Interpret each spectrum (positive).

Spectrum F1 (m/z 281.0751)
{85.0873 | 4; 95.0855 | 6 "C7H11+ (loss of C3H3N2NaO6)"; 97.0275 | 4; 120.0814 | 46 "C8H10N+ (loss of C2H4NNaO6)"; 121.0860 | 6; 123.1235 | 6; 132.1010 | 11; 133.0331 | 5; 135.0302 | 7 "C4H7O5+ (loss of C6H7N2NaO)"; 136.0750 | 6 "C8H10NO+ (loss of C2H4NNaO5)"; 150.0554 | 15 "C8H8NO2+ (loss of C2H6NNaO4)"; 150.0781 | 6; 152.0304 | 5 "C5H7NNaO3+ (loss of C5H7NO3)"; 152.0574 | 18; 159.1167 | 4; 166.0870 | 6 "C9H12NO2+ (loss of CH2NNaO4)"; 169.0930 | 7; 244.0046 | 5; 255.0759 | 5; 259.0927 | 11; 262.0777 | 11; 262.1346 | 6; 263.0800 | 8; 263.1029 | 5; 263.2469 | 5; 267.1018 | 4; 279.1019 | 9; 281.0750 | 100 "C10H14N2NaO6+ precursor"}
-> Composition C10H14N2NaO6+; not identified further. This ion alone may not settle the call. Estimated probability 0.98. tR 0.7 min.

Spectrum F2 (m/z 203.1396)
{84.0464 | 7; 84.0815 | 10 "C5H10N+ (loss of C4H9NO3)"; 86.0963 | 49 "C5H12N+ (loss of C4H7NO3)"; 87.0574 | 6; 90.0563 | 5 "C3H8NO2+ (loss of C6H11NO)"; 104.1236 | 5; 129.0672 | 5 "C5H9N2O2+ (loss of C4H10O)"; 129.1008 | 9 "C6H13N2O+ (loss of C3H6O2)"; 130.0669 | 5; 130.0957 | 4; 131.0285 | 4; 132.1034 | 63 "C6H14NO2+ (loss of C3H5NO)"; 156.0505 | 9; 157.1131 | 5; 157.1369 | 16; 158.0116 | 11; 158.1126 | 4; 158.1384 | 8; 159.0774 | 6 "C6H11N2O3+ (loss of C3H8)"; 174.1188 | 8; 175.1194 | 13; 186.1328 | 4; 187.1168 | 4; 188.0443 | 4; 193.1176 | 5; 194.0648 | 4; 200.0799 | 7; 203.1402 | 100 "C9H19N2O3+ precursor"}
-> Likely formula C9H18N2O3 ([M+H]+, ion C9H19N2O3+). Estimated probability 0.96. tR 0.8 min.
Possible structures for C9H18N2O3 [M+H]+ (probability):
  Ala-Ile, CCC(C)C(NC(=O)C(C)N)C(=O)O, p=30%
  Ala-Leu, CC(C)CC(NC(=O)C(C)N)C(=O)O, p=19%
  not listed, p=51%

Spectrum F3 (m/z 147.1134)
{83.9903 | 4; 84.0453 | 14 "C4H6NO+ (loss of C2H9NO)"; 84.0791 | 46 "C5H10N+ (loss of CH5NO2)"; 84.9585 | 11; 85.0849 | 6; 88.9514 | 8; 98.9744 | 7; 100.1121 | 6; 102.0531 | 6; 103.0559 | 8; 105.0029 | 11; 107.0489 | 6; 119.0510 | 11; 119.9729 | 4; 124.0853 | 5; 128.0511 | 8; 129.0499 | 6; 129.1442 | 8; 129.9701 | 5; 130.0287 | 5; 130.0512 | 15; 130.0848 | 75 "C6H12NO2+ (loss of NH3)"; 130.9644 | 4; 131.0515 | 7; 131.0926 | 5; 136.9526 | 6; 136.9930 | 6; 147.1115 | 100 "C6H15N2O2+ precursor"}
-> Composition C6H15N2O2+; not identified further. Likely class: Carboxylic acids and derivatives. Estimated probability 0.99. tR 0.8 min.

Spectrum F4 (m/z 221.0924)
{82.0260 | 8; 84.0806 | 17 "C5H10N+ (loss of C6H3NO3)"; 86.0966 | 11; 115.0481 | 7; 129.9802 | 10; 130.0656 | 56 "C9H8N+ (loss of C2H5NO3)"; 132.0430 | 25 "C8H6NO+ (loss of C3H7NO2)"; 138.0286 | 7; 145.0559 | 9; 147.0315 | 10; 147.9944 | 7; 148.0744 | 7 "C9H10NO+ (loss of C2H3NO2)"; 156.0472 | 8; 157.0785 | 36; 158.0115 | 8; 158.0595 | 69 "C10H8NO+ (loss of CH5NO2)"; 175.0860 | 100 "C10H11N2O+ (loss of CH2O2)"; 181.0157 | 8; 191.0763 | 8; 198.0821 | 8; 201.9930 | 9; 202.1256 | 17; 203.0807 | 44 "C11H11N2O2+ (loss of H2O)"; 203.1324 | 8; 204.0637 | 14 "C11H10NO3+ (loss of NH3)"; 211.0373 | 8; 215.1283 | 18; 221.0912 | 89 "C11H13N2O3+ precursor"}
-> Likely formula C11H12N2O3 ([M+H]+, ion C11H13N2O3+). Estimated probability 0.82. tR 0.8 min.
Possible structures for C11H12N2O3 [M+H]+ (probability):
  2-hydroxy-tryptophan, NC(Cc1c(O)[nH]c2ccccc12)C(=O)O, p=9%
  Oxindolylalanine, NC(CC1C(=O)Nc2ccccc21)C(=O)O, p=5%
  not listed, p=86%

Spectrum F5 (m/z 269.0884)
{86.0985 | 3; 103.1230 | 3; 105.0312 | 3; 116.0364 | 3; 119.0304 | 6; 120.0831 | 9; 121.0831 | 5; 123.0579 | 3; 127.0859 | 3; 136.0625 | 42; 137.0460 | 100 "C5H5N4O+ (loss of C5H8O4)"; 138.0514 | 14; 152.0594 | 12; 153.0402 | 4; 153.0563 | 3; 155.0841 | 7; 168.1168 | 3; 173.0922 | 4 "C7H13N2O3+ (loss of C3N2O2)"; 181.1019 | 4; 190.0257 | 3; 210.1242 | 3; 215.1347 | 6; 225.1263 | 3; 225.7463 | 3; 235.1172 | 7; 250.1171 | 6; 252.1424 | 8; 263.0230 | 3}
-> Likely formula C10H12N4O5 ([M+H]+, ion C10H13N4O5+). Estimated probability 0.91. tR 1.0 min.
Possible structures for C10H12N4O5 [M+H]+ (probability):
  Allopurinol riboside, OCC1OC(n2ncc3c(O)ncnc32)C(O)C1O, p=19%
  not listed, p=81%

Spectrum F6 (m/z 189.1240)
{84.0462 | 4; 84.0804 | 27; 85.0836 | 5; 86.0962 | 65 "C5H12N+ (loss of C3H5NO3)"; 87.0570 | 4; 87.0992 | 4; 88.0384 | 7; 101.1078 | 3; 104.0543 | 5; 116.0682 | 9; 129.1018 | 10; 130.0871 | 14; 131.0875 | 5; 132.1007 | 56 "C6H14NO2+ (loss of C2H3NO)"; 141.1064 | 8; 143.1181 | 100 "C7H15N2O+ (loss of CH2O2)"; 144.1220 | 10; 145.1051 | 3; 147.1123 | 17; 158.1065 | 4; 159.1155 | 6; 171.1097 | 6; 173.1299 | 5; 175.1212 | 23; 183.1187 | 4; 184.1378 | 4; 186.1288 | 4; 189.1231 | 76 "C8H17N2O3+ precursor"}
-> Level 3: C8H16N2O3 | [M+H]+ | Gly-Leu or isomer | CC(C)CC(NC(=O)CN)C(=O)O Could also be Gly-Ile (CCC(C)C(NC(=O)CN)C(=O)O). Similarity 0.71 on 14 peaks. tR 1.6 min.

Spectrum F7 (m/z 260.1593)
{84.0440 | 37 "C4H6NO+ (loss of C7H16N2O3)"; 84.0805 | 23 "C5H10N+ (loss of C6H12N2O4)"; 86.0956 | 100 "C5H12N+ (loss of C6H10N2O4)"; 90.0538 | 12 "C3H8NO2+ (loss of C8H14N2O2)"; 126.0855 | 17; 129.1008 | 17 "C6H13N2O+ (loss of C5H9NO3)"; 130.0861 | 31 "C6H12NO2+ (loss of C5H10N2O2)"; 132.1029 | 27 "C6H14NO2+ (loss of C5H8N2O2)"; 136.0759 | 15 "C8H10NO+ (loss of C3H12N2O3)"; 143.1181 | 46 "C7H15N2O+ (loss of C4H7NO3)"; 144.0625 | 10; 144.1226 | 15; 147.1134 | 55 "C6H15N2O2+ (loss of C5H7NO2)"; 158.0960 | 17; 159.0744 | 12; 171.1137 | 61 "C8H15N2O2+ (loss of C3H7NO2)"; 175.1247 | 18; 187.1462 | 22; 197.1340 | 23; 204.1289 | 13; 215.1419 | 11; 216.1499 | 15; 242.1488 | 13 "C11H20N3O3+ (loss of H2O)"; 243.1332 | 53 "C11H19N2O4+ (loss of NH3)"; 250.1503 | 13; 251.1489 | 22; 258.1421 | 14; 260.1612 | 74 "C11H22N3O4+ precursor"}
-> Likely formula C11H21N3O4 ([M+H]+, ion C11H22N3O4+). Estimated probability 0.84. tR 1.7 min.

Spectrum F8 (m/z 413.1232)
{86.0936 | 2; 97.0288 | 12 "C5H5O2+"; 116.0677 | 3; 122.0261 | 3; 130.0500 | 10 "C5H8NO3+"; 136.0622 | 100 "C5H6N5+"; 137.0645 | 6; 162.0194 | 9; 172.0430 | 3; 173.0937 | 5 "C7H13N2O3+"; 187.1109 | 14; 200.0425 | 3; 215.1380 | 4; 218.0468 | 5; 219.0477 | 3; 236.0561 | 3; 242.0512 | 6 "C7H8N5O5+ (loss of C8H13NOS)"; 245.1113 | 5; 260.0612 | 9; 278.0689 | 10; 411.1669 | 3; 411.1890 | 3; 413.1225 | 50 "C15H21N6O6S+ precursor"}
-> Likely formula C15H20N6O6S ([M+H]+, ion C15H21N6O6S+). Estimated probability 0.94. tR 1.7 min.
Possible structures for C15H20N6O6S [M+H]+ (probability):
  CC(=O)NC(CSCC1OC(n2cnc3c(N)ncnc32)C(O)C1O)C(=O)O (in silico), p=22%
  not listed, p=78%

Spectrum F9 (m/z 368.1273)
{106.0659 | 12 "C7H8N+"; 110.0719 | 5 "C5H8N3+"; 116.0721 | 7 "C5H10NO2+"; 128.0532 | 12 "C6H10NS+"; 130.0672 | 7 "C6H12NS+"; 132.0834 | 4; 136.0789 | 5 "C5H14NOS+"; 147.0932 | 9; 160.0434 | 20 "C6H10NO2S+"; 174.0602 | 14 "C7H12NO2S+ (loss of C9H10N2O3)"; 175.0883 | 19; 189.0709 | 12; 191.0852 | 7; 192.0665 | 5 "C10H10NO3+ (loss of C6H12N2O2S)"; 193.0979 | 4; 203.1039 | 4 "C8H15N2O4+ (loss of C8H7NOS)"; 209.0934 | 5; 216.0810 | 9 "C8H14N3O2S+ (loss of C8H8O3)"; 261.1089 | 5; 279.1161 | 9 "C14H19N2O2S+ (loss of C2H3NO3)"; 307.1102 | 30 "C15H19N2O3S+ (loss of CH3NO2)"; 308.1181 | 5; 324.1380 | 100 "C15H22N3O3S+ (loss of CO2)"; 325.1396 | 16; 326.1283 | 6; 359.1616 | 4; 366.1785 | 13; 368.1271 | 16 "C16H22N3O5S+ precursor"}
-> Likely formula C16H21N3O5S ([M+H]+, ion C16H22N3O5S+). Estimated probability 0.95. tR 1.7 min.
Possible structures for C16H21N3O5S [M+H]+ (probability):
  CC1(C)SC(C(NC(=O)C(N)c2ccccc2)C(=O)O)NC1C(=O)O, p=51%
  not listed, p=49%

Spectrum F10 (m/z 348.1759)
{84.0807 | 9 "C5H10N+"; 86.0962 | 57 "C5H12N+"; 106.0489 | 8 "C3H8NO3+"; 120.0814 | 9 "C8H10N+"; 126.0550 | 26 "C6H8NO2+"; 132.1032 | 27 "C6H14NO2+"; 144.0667 | 10 "C6H10NO3+"; 154.0512 | 11 "C7H8NO3+ (loss of C7H18N2O4)"; 171.0773 | 21 "C7H11N2O3+ (loss of C7H15NO4)"; 173.0930 | 10 "C7H13N2O3+ (loss of C7H13NO4)"; 183.1078 | 9; 189.0876 | 94 "C7H13N2O4+ (loss of C7H13NO3)"; 197.1265 | 15 "C10H17N2O2+ (loss of C4H9NO5)"; 201.1222 | 14 "C9H17N2O3+ (loss of C5H9NO4)"; 212.1033 | 11 "C9H14N3O3+ (loss of C5H12O4)"; 215.1422 | 26; 216.0947 | 16; 217.0821 | 100 "C8H13N2O5+ (loss of C6H13NO2)"; 229.1290 | 30; 230.1249 | 9; 231.1055 | 10; 243.1340 | 41 "C11H19N2O4+ (loss of C3H7NO3)"; 244.1388 | 9; 247.1079 | 10 "C13H15N2O3+ (loss of CH11NO4)"; 329.1824 | 15; 330.1651 | 25 "C14H24N3O6+ (loss of H2O)"; 346.1989 | 13; 348.1754 | 50 "C14H26N3O7+ precursor"}
-> Likely formula C14H25N3O7 ([M+H]+, ion C14H26N3O7+). Estimated probability 0.95. tR 1.8 min.

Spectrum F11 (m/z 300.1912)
{84.0441 | 3; 84.0783 | 3; 86.0961 | 15 "C5H12N+"; 87.0552 | 3; 87.0982 | 3; 116.0726 | 4; 129.1014 | 4; 175.1175 | 3; 183.1479 | 5 "C10H19N2O+ (loss of C4H7NO3)"; 185.0970 | 5 "C13H13O+ (loss of CH13N3O3)"; 185.1264 | 3; 185.1626 | 3; 187.1089 | 100 "C8H15N2O3+ (loss of C6H11NO)"; 188.1124 | 14; 200.1522 | 2; 201.1187 | 4; 211.1451 | 12 "C11H19N2O2+ (loss of C3H7NO2)"; 213.1587 | 3; 219.1208 | 2; 225.0967 | 2; 229.1204 | 3; 232.1379 | 3; 244.1610 | 4; 250.1579 | 2; 272.1640 | 2; 290.1736 | 2; 298.1773 | 3; 300.1917 | 80 "C14H26N3O4+ precursor"}
-> Likely formula C14H25N3O4 ([M+H]+, ion C14H26N3O4+). Estimated probability 0.92. tR 1.9 min.
Possible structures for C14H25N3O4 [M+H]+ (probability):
  Ile-Pro-Ala, CCC(C)C(N)C(=O)N1CCCC1C(=O)NC(C)C(=O)O, p=14%
  Leu-Pro-Ala, CC(C)CC(N)C(=O)N1CCCC1C(=O)NC(C)C(=O)O, p=10%
  not listed, p=76%

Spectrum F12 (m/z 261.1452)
{84.0434 | 13 "C4H6NO+ (loss of C7H15NO4)"; 84.0826 | 5; 86.0963 | 38 "C5H12N+ (loss of C6H9NO5)"; 102.0536 | 3 "C4H8NO2+ (loss of C7H13NO3)"; 116.0702 | 3; 120.0811 | 10; 129.1030 | 6; 130.0508 | 14 "C5H8NO3+ (loss of C6H13NO2)"; 130.0877 | 4; 132.1022 | 72 "C6H14NO2+ (loss of C5H7NO3)"; 133.1067 | 5; 136.0740 | 7; 143.1174 | 4; 147.1126 | 5; 150.0587 | 10; 159.0913 | 7; 167.0829 | 6; 171.1183 | 3; 175.1197 | 3; 187.1448 | 3; 189.1243 | 4; 198.1142 | 15 "C10H16NO3+ (loss of CH5NO2)"; 213.0891 | 8; 215.1401 | 3; 243.1338 | 5 "C11H19N2O4+ (loss of H2O)"; 244.1188 | 17 "C11H18NO5+ (loss of NH3)"; 245.0921 | 4; 261.1453 | 100 "C11H21N2O5+ precursor"}
-> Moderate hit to gamma-Glutamylleucine, CC(C)CC(NC(=O)CCC(N)C(=O)O)C(=O)O; C11H20N2O5 as [M+H]+. The formula is firmer than the structure. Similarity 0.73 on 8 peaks. tR 1.9 min.

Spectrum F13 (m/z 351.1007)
{86.0956 | 17 "C5H12N+"; 104.0527 | 10 "C4H10NS+"; 106.0661 | 11 "C7H8N+"; 113.0334 | 9 "C4H5N2O2+"; 114.0382 | 10 "C5H8NS+"; 116.0717 | 17 "C5H10NO2+"; 120.0808 | 12 "C8H10N+"; 130.0672 | 7 "C6H12NS+"; 147.0951 | 8; 159.0788 | 7 "C11H11O+ (loss of C5H8N2O4S)"; 160.0430 | 95 "C6H10NO2S+ (loss of C10H9NO3)"; 161.0435 | 13; 164.0703 | 7 "C9H10NO2+ (loss of C7H9NO3S)"; 166.0866 | 9 "C9H12NO2+ (loss of C7H7NO3S)"; 175.0880 | 16; 189.0712 | 7; 201.1234 | 7; 218.0807 | 8 "C12H12NO3+ (loss of C4H7NO2S)"; 219.0786 | 29; 227.1166 | 8 "C14H15N2O+ (loss of C2H4O4S)"; 229.1297 | 9; 262.0867 | 10; 290.0941 | 11; 307.1125 | 44 "C15H19N2O3S+ (loss of CO2)"; 333.0893 | 22 "C16H17N2O4S+ (loss of H2O)"; 334.1124 | 8; 349.1887 | 9; 351.0995 | 100 "C16H19N2O5S+ precursor"}
-> Likely formula C16H18N2O5S ([M+H]+, ion C16H19N2O5S+). Estimated probability 0.93. tR 2.0 min.
Possible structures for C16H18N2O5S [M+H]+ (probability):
  penicillin v, CC1(C)SC2C(NC(=O)COc3ccccc3)C(=O)N2C1C(=O)O, p=8%
  Penicillin X, CC1(C)SC2C(NC(=O)Cc3ccc(O)cc3)C(=O)N2C1C(=O)O, p=6%
  CC1CSC2C(NC(=O)C(O)c3ccccc3)C(=O)N2C1C(=O)O, p=3%
  not listed, p=83%

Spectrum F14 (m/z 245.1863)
{84.0811 | 8 "C5H10N+ (loss of C7H15NO3)"; 85.0272 | 3; 86.0965 | 100 "C5H12N+ (loss of C7H13NO3)"; 87.0982 | 5; 88.0407 | 2; 101.0587 | 4; 120.0808 | 8 "C8H10N+ (loss of C4H15NO3)"; 123.1163 | 11 "C9H15+ (loss of C3H10N2O3)"; 127.0555 | 7 "C10H7+ (loss of C2H18N2O3)"; 129.1023 | 6 "C6H13N2O+ (loss of C6H12O2)"; 130.0597 | 4; 130.0842 | 6; 131.0206 | 3; 132.1036 | 4; 133.0309 | 3; 141.1029 | 3; 145.1098 | 2; 147.1115 | 6 "C6H15N2O2+ (loss of C6H10O)"; 148.0983 | 3; 169.1268 | 4; 171.1456 | 3; 175.1184 | 10; 185.0908 | 4; 185.1654 | 4; 186.0716 | 3; 187.0986 | 6; 198.0802 | 4; 245.1871 | 71 "C12H25N2O3+ precursor"}
-> Likely formula C12H24N2O3 ([M+H]+, ion C12H25N2O3+). Estimated probability 0.91. tR 2.1 min.
Possible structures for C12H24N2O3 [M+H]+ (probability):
  Leucylleucine, CC(C)CC(N)C(=O)NC(CC(C)C)C(=O)O, p=10%
  H-Leu-Ile-OH, CCC(C)C(NC(=O)C(N)CC(C)C)C(=O)O, p=6%
  not listed, p=84%

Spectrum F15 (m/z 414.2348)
{86.0971 | 12 "C5H12N+"; 116.0716 | 7 "C5H10NO2+"; 127.0891 | 6; 129.1028 | 7 "C6H13N2O+"; 136.0621 | 56; 155.0835 | 11; 162.0422 | 32; 171.1141 | 7 "C8H15N2O2+"; 173.0937 | 11 "C7H13N2O3+"; 183.1504 | 20 "C10H19N2O+"; 187.1070 | 33 "C8H15N2O3+"; 203.1038 | 15 "C8H15N2O4+"; 211.1449 | 6 "C11H19N2O2+"; 212.1032 | 22 "C9H14N3O3+"; 213.1238 | 7 "C10H17N2O3+"; 215.1380 | 10 "C10H19N2O3+ (loss of C8H13N3O3)"; 229.1553 | 100 "C11H21N2O3+ (loss of C7H11N3O3)"; 230.1601 | 11; 268.1056 | 8; 281.0990 | 67 "C14H17O6+ (loss of C4H15N5)"; 282.1035 | 7; 297.1920 | 12 "C14H25N4O3+ (loss of C4H7NO3)"; 299.1743 | 9; 300.1860 | 10 "C9H26N5O6+ (loss of C9H6)"; 316.1859 | 7 "C14H26N3O5+ (loss of C4H6N2O)"; 325.1892 | 19; 344.1836 | 8 "C15H26N3O6+ (loss of C3H6N2)"; 414.2349 | 49 "C18H32N5O6+ precursor"}
-> Likely formula C18H31N5O6 ([M+H]+, ion C18H32N5O6+). Estimated probability 0.95. tR 2.1 min.
Possible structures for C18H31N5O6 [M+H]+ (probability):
  CCC(C)C(NC(=O)C1CCCN1C(=O)C(N)CC(N)=O)C(=O)NC(C)C(=O)O (in silico), p=5%
  CC(C)CC(NC(=O)C1CCCN1C(=O)CNC(=O)CN)C(=O)NC(C)C(=O)O, p=4%
  CC(C)CC(NC(=O)C1CCCN1C(=O)C(N)CC(N)=O)C(=O)NC(C)C(=O)O (in silico), p=3%
  not listed, p=88%

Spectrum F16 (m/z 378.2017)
{86.0962 | 19 "C5H12N+"; 104.0528 | 7; 114.0528 | 9; 116.0710 | 55 "C5H10NO2+"; 119.0495 | 7 "C8H7O+"; 120.0826 | 13; 130.0645 | 7 "C9H8N+"; 136.0763 | 100 "C8H10NO+"; 137.0780 | 12; 147.0454 | 7 "C9H7O2+"; 150.0546 | 10 "C8H8NO2+"; 173.0914 | 8 "C7H13N2O3+"; 181.1021 | 9 "C14H13+ (loss of C5H15N3O5)"; 187.0879 | 6 "C11H11N2O+ (loss of C8H17NO4)"; 209.0898 | 8 "C10H13N2O3+ (loss of C9H15NO2)"; 215.1352 | 6; 218.1085 | 7; 229.1201 | 7; 230.1154 | 8; 231.1061 | 8; 235.1477 | 8 "C18H19+ (loss of CH9N3O5)"; 261.0890 | 9; 263.1006 | 6 "C13H15N2O4+ (loss of C6H13NO)"; 263.1396 | 62 "C14H19N2O3+ (loss of C5H9NO2)"; 264.1389 | 10 "C18H18NO+ (loss of CH10N2O4)"; 279.1342 | 43 "C14H19N2O4+ (loss of C5H9NO)"; 376.1942 | 14; 378.2024 | 81 "C19H28N3O5+ precursor"}
-> Likely formula C19H27N3O5 ([M+H]+, ion C19H28N3O5+). Likely class: Carboxylic acids and derivatives. Estimated probability 0.94. tR 2.1 min.
Possible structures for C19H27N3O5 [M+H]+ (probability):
  Val-Tyr-Pro, CC(C)C(N)C(=O)NC(Cc1ccc(O)cc1)C(=O)N1CCCC1C(=O)O, p=13%
  Tyr-Val-Pro, CC(C)C(NC(=O)C(N)Cc1ccc(O)cc1)C(=O)N1CCCC1C(=O)O, p=4%
  not listed, p=83%

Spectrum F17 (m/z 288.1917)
{84.0800 | 3; 86.0963 | 41 "C5H12N+"; 87.1003 | 5; 116.0699 | 7 "C5H10NO2+ (loss of C8H16N2O2)"; 118.0865 | 23 "C5H12NO2+ (loss of C8H14N2O2)"; 120.0812 | 7 "C8H10N+ (loss of C5H16N2O4)"; 129.1028 | 27 "C6H13N2O+ (loss of C7H13NO3)"; 132.1017 | 17 "C6H14NO2+ (loss of C7H12N2O2)"; 143.1178 | 98 "C7H15N2O+ (loss of C6H11NO3)"; 144.1203 | 6; 157.0969 | 28 "C7H13N2O2+ (loss of C6H13NO2)"; 171.1135 | 100 "C8H15N2O2+ (loss of C5H11NO2)"; 172.1173 | 8; 175.1116 | 7 "C12H15O+ (loss of CH11N3O3)"; 187.1439 | 3; 189.1240 | 3; 197.1050 | 4; 199.1788 | 2; 201.1263 | 3; 207.1178 | 3; 209.2020 | 4; 231.1715 | 3; 243.1368 | 3; 243.1695 | 2; 244.1686 | 4; 270.1824 | 4; 286.6838 | 4; 288.1925 | 60 "C13H26N3O4+ precursor"}
-> Likely formula C13H25N3O4 ([M+H]+, ion C13H26N3O4+). Estimated probability 0.98. tR 2.2 min.
Possible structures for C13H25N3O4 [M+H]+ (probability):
  Gly-Ile-Val, CCC(C)C(NC(=O)CN)C(=O)NC(C(=O)O)C(C)C, p=17%
  Gly-Leu-Val, CC(C)CC(NC(=O)CN)C(=O)NC(C(=O)O)C(C)C, p=9%
  Gly-Val-Ile, CCC(C)C(NC(=O)C(NC(=O)CN)C(C)C)C(=O)O, p=3%
  not listed, p=71%

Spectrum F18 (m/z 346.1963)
{86.0961 | 85 "C5H12N+"; 106.0631 | 11; 116.0704 | 43 "C5H10NO2+"; 118.0855 | 33 "C5H12NO2+"; 120.0796 | 16 "C8H10N+"; 136.0765 | 10 "C8H10NO+"; 141.1039 | 9 "C7H13N2O+"; 155.1179 | 10 "C8H15N2O+ (loss of C7H13NO5)"; 160.0429 | 16; 174.0542 | 10 "C10H8NO2+ (loss of C5H20N2O4)"; 183.1111 | 16 "C9H15N2O2+ (loss of C6H13NO4)"; 186.1264 | 10 "C13H16N+ (loss of C2H12N2O6)"; 187.1076 | 48 "C8H15N2O3+ (loss of C7H13NO3)"; 199.1785 | 19 "C11H23N2O+ (loss of C4H5NO5)"; 200.1377 | 16 "C9H18N3O2+ (loss of C6H10O4)"; 201.1236 | 93 "C9H17N2O3+ (loss of C6H11NO3)"; 202.1265 | 11; 213.1235 | 13 "C10H17N2O3+ (loss of C5H11NO3)"; 214.1189 | 18 "C9H16N3O3+ (loss of C6H12O3)"; 215.1022 | 50 "C9H15N2O4+ (loss of C6H13NO2)"; 227.1747 | 39 "C12H23N2O2+ (loss of C3H5NO4)"; 228.1342 | 29 "C10H18N3O3+ (loss of C5H10O3)"; 229.1190 | 100 "C10H17N2O4+ (loss of C5H11NO2)"; 230.1233 | 13; 233.1160 | 17 "C14H17O3+ (loss of CH11N3O3)"; 233.1499 | 13 "C10H21N2O4+ (loss of C5H7NO2)"; 328.1796 | 11; 346.1951 | 32 "C15H28N3O6+ precursor"}
-> Likely formula C15H27N3O6 ([M+H]+, ion C15H28N3O6+). Estimated probability 0.94. tR 2.3 min.

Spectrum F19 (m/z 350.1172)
{79.0538 | 4 "C6H7+"; 86.0961 | 8; 106.0651 | 100 "C7H8N+"; 107.0678 | 8; 114.0012 | 5 "C4H4NOS+"; 114.0368 | 4 "C5H8NS+"; 116.0709 | 6; 118.0663 | 7 "C8H8N+"; 120.0812 | 5; 136.0754 | 4; 146.0589 | 4 "C9H8NO+"; 160.0426 | 39 "C6H10NO2S+ (loss of C10H10N2O2)"; 161.0451 | 3; 164.0534 | 5 "C9H10NS+ (loss of C7H10N2O4)"; 165.0667 | 7 "C8H9N2O2+ (loss of C8H11NO2S)"; 173.1266 | 3; 174.0549 | 33 "C10H8NO2+ (loss of C6H12N2O2S)"; 175.0597 | 3; 191.0805 | 4 "C10H11N2O2+ (loss of C6H9NO2S)"; 192.0478 | 35 "C10H10NOS+ (loss of C6H10N2O3)"; 193.0533 | 6; 201.1230 | 4; 205.1029 | 4; 211.0723 | 7; 305.0939 | 5 "C15H17N2O3S+ (loss of CH3NO)"; 333.0931 | 8 "C16H17N2O4S+ (loss of NH3)"; 348.1759 | 3; 350.1167 | 54 "C16H20N3O4S+ precursor"}
-> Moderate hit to Ampicillin, CC1(C)SC2C(NC(=O)C(N)c3ccccc3)C(=O)N2C1C(=O)O; C16H19N3O4S as [M+H]+. The formula is firmer than the structure. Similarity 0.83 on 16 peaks. tR 2.3 min.

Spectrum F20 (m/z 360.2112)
{84.0443 | 10 "C4H6NO+"; 86.0970 | 65 "C5H12N+"; 102.0561 | 10 "C4H8NO2+"; 110.0707 | 10 "C5H8N3+"; 116.0704 | 100 "C5H10NO2+"; 118.0874 | 38 "C5H12NO2+"; 132.1041 | 13; 167.0802 | 31 "C8H11N2O2+ (loss of C8H19NO4)"; 183.1138 | 15 "C9H15N2O2+ (loss of C7H15NO4)"; 197.1300 | 24 "C10H17N2O2+ (loss of C6H13NO4)"; 201.1247 | 18 "C9H17N2O3+ (loss of C7H13NO3)"; 215.0881 | 16; 215.1394 | 56 "C10H19N2O3+ (loss of C6H11NO3)"; 228.1351 | 30 "C10H18N3O3+ (loss of C6H12O3)"; 229.1188 | 72 "C10H17N2O4+ (loss of C6H13NO2)"; 231.1700 | 18 "C11H23N2O3+ (loss of C5H7NO3)"; 242.1494 | 40 "C11H20N3O3+ (loss of C5H10O3)"; 243.0827 | 9; 243.1349 | 78 "C11H19N2O4+ (loss of C5H11NO2)"; 246.1440 | 15 "C10H20N3O4+ (loss of C6H10O2)"; 247.1132 | 16; 261.1425 | 9 "C11H21N2O5+ (loss of C5H9NO)"; 276.1663 | 16; 316.2129 | 18; 342.2022 | 14 "C16H28N3O5+ (loss of H2O)"; 358.1481 | 14; 358.1793 | 14; 360.2117 | 76 "C16H30N3O6+ precursor"}
-> Likely formula C16H29N3O6 ([M+H]+, ion C16H30N3O6+). Estimated probability 0.95. tR 2.3 min.

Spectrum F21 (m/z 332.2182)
{86.0964 | 68 "C5H12N+"; 101.0709 | 11 "C4H9N2O+"; 116.0746 | 12; 120.0831 | 27; 130.0665 | 11 "C9H8N+"; 132.1034 | 18 "C6H14NO2+"; 136.0779 | 11; 160.0417 | 28; 169.1023 | 10 "C13H13+ (loss of C2H17N3O5)"; 173.1288 | 32 "C8H17N2O2+ (loss of C7H13NO3)"; 174.1352 | 10; 185.1670 | 39; 187.1056 | 10 "C8H15N2O3+ (loss of C7H15NO2)"; 187.1465 | 64 "C14H19+ (loss of CH11N3O5)"; 201.1232 | 100 "C9H17N2O3+ (loss of C6H13NO2)"; 205.0984 | 10; 213.1599 | 32 "C11H21N2O2+ (loss of C4H9NO3)"; 215.1388 | 60 "C10H19N2O3+ (loss of C5H11NO2)"; 217.1408 | 12; 219.1346 | 56 "C9H19N2O4+ (loss of C6H11NO)"; 231.1748 | 12; 233.1509 | 31 "C10H21N2O4+ (loss of C5H9NO)"; 234.1547 | 15; 263.1429 | 34; 314.2117 | 14; 330.1927 | 14; 330.2349 | 17; 332.2191 | 77 "C15H30N3O5+ precursor"}
-> Likely formula C15H29N3O5 ([M+H]+, ion C15H30N3O5+). Estimated probability 0.96. tR 2.4 min.

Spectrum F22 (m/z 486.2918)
{86.0966 | 11 "C5H12N+"; 116.0697 | 3; 157.0976 | 8 "C7H13N2O2+"; 157.1355 | 4; 167.0828 | 2; 167.1196 | 2; 185.0915 | 12 "C8H13N2O3+"; 185.1287 | 13 "C9H17N2O2+"; 215.1399 | 100 "C10H19N2O3+"; 216.1418 | 11; 217.1221 | 2; 231.1006 | 3; 231.1691 | 4 "C11H23N2O3+"; 243.1337 | 3; 258.1089 | 3; 259.0913 | 3; 272.1654 | 4; 284.1609 | 3; 302.1711 | 35 "C13H24N3O5+ (loss of C9H16N2O2)"; 303.1750 | 3; 354.1656 | 3; 371.1880 | 2; 372.1807 | 3; 468.2794 | 10 "C22H38N5O6+ (loss of H2O)"; 469.2830 | 2; 470.2616 | 2; 483.2561 | 3; 486.2916 | 88 "C22H40N5O7+ precursor"}
-> Likely formula C22H39N5O7 ([M+H]+, ion C22H40N5O7+). Likely class: Polypeptides. Estimated probability 0.97. tR 2.4 min.
Possible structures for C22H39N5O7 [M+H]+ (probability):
  CC(C)CC(N)C(=O)NC(C)C(=O)NC(CO)C(=O)N1CCCC1C(=O)NC(C(=O)O)C(C)C (in silico), p=9%
  CC(C)CC(NC(=O)C(C)N)C(=O)NC(CO)C(=O)N1CCCC1C(=O)NC(C(=O)O)C(C)C (in silico), p=3%
  not listed, p=88%

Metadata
Organism or sample type: Mus musculus
Acquired on: maXis
Run details: health: NASH, obesity, HCC,CD8KO, ABX; genotype: Cd8a knockout; method: reverse phase C18, ESI positive, maXis Impact HD; extract: ethanol-water (9:1); material: feces; time: 11 months; antibiotics: ampicillin, vancomycin, neomycin, metronidazole; treatment: high-fat diet; strain: C57Bl/6
Dataset: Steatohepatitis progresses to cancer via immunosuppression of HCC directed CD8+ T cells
